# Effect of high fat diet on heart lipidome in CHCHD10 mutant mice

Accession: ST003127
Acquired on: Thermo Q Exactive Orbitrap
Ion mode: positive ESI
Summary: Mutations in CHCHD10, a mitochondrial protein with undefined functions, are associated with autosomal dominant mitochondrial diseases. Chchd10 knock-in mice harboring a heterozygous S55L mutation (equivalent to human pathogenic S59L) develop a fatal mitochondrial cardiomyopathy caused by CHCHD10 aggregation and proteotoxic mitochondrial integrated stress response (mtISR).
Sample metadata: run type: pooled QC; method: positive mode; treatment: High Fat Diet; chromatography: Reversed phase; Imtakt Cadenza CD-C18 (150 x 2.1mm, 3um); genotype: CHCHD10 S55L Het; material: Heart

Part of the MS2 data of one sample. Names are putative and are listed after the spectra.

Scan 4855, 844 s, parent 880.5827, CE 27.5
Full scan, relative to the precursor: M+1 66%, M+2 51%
m/z=184.073, I=10000;
m/z=86.096, I=441 C5H12N+
Scan 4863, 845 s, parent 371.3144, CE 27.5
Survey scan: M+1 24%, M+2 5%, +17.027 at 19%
m/z=129.054, I=10000 C6H9O3+;
m/z=147.065, I=8252 C6H11O4+;
m/z=111.044, I=3774 C6H7O2+;
m/z=101.060, I=2861 C5H9O2+;
m/z=71.086, I=2449 C5H11+;
m/z=57.070, I=1661 C4H9+ (*CCCC);
m/z=83.049, I=264;
m/z=55.054, I=231 C4H7+
Scan 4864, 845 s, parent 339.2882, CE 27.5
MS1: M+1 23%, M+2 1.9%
m/z=339.288, I=10000 C21H39O3+ (precursor);
m/z=83.085, I=3623 C6H11+;
m/z=69.070, I=3362 C5H9+;
m/z=95.085, I=3052 C7H11+;
m/z=97.101, I=2959 C7H13+;
m/z=81.070, I=2502 C6H9+;
m/z=121.101, I=2228 C9H13+;
m/z=135.116, I=2035 C10H15+;
m/z=109.101, I=1904 C8H13+;
m/z=57.034, I=1714 C3H5O+;
m/z=57.070, I=1692 C4H9+;
m/z=67.054, I=1646 C5H7+;
m/z=71.086, I=1271 C5H11+;
m/z=107.085, I=1180 C8H11+
Scan 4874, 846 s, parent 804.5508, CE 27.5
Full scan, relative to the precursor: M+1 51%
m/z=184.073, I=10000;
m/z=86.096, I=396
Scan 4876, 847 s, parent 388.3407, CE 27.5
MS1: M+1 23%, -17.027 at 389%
m/z=147.065, I=10000 C6H11O4+;
m/z=129.054, I=9653 C6H9O3+;
m/z=111.044, I=2515 C6H7O2+;
m/z=71.086, I=2037 C5H11+;
m/z=101.060, I=1639 C5H9O2+;
m/z=57.070, I=1201 C4H9+;
m/z=133.086, I=291;
m/z=113.132, I=264;
m/z=89.060, I=260
Scan 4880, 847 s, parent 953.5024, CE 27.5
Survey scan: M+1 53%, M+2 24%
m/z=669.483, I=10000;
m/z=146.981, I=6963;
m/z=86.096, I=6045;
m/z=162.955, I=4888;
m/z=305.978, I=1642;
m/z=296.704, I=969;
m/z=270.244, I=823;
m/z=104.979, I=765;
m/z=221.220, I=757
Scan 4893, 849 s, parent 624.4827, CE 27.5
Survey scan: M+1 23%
m/z=351.216, I=10000 C20H31O5+;
m/z=277.179, I=1907 C17H25O3+;
m/z=607.456, I=1416 C36H63O7+;
m/z=259.169, I=1392 C17H23O2+;
m/z=241.159, I=398;
m/z=231.174, I=342;
m/z=121.101, I=296;
m/z=71.086, I=292;
m/z=249.184, I=265;
m/z=81.070, I=253;
m/z=57.070, I=206;
m/z=85.101, I=205;
m/z=95.085, I=205
Scan 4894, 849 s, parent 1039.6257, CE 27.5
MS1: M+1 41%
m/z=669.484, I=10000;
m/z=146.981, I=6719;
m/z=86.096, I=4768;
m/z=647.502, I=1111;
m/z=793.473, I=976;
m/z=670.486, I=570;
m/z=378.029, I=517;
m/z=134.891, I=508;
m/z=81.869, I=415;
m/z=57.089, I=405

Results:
4855 (880.5827): Fragments are those of a phosphatidylcholine. Mass fits PC 44:11, C52H82NO8P, as [M+H]+.
4863 (371.3144): [M+H]+ of Di(2-ethylhexyl) adipate (C22H42O4); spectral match. CCCCC(CC)COC(=O)CCCCC(=O)OCC(CC)CCCC Regioisomers cannot be ruled out by MS2. Compound class: Fatty Acyls.
4864 (339.2882): Ion formula C21H39O3+; adduct and structure open. Likely class: Glycerolipids.
4874 (804.5508): [M+H]+ of PC 38:7, C46H78NO8P.
4876 (388.3407): Ion formula C22H46NO4+; adduct and structure open. Likely class: Fatty Acyls.
4880 (953.5024): No annotation.
4893 (624.4827): Ion formula probably C36H66NO7+.
4894 (1039.6257): Not annotated.
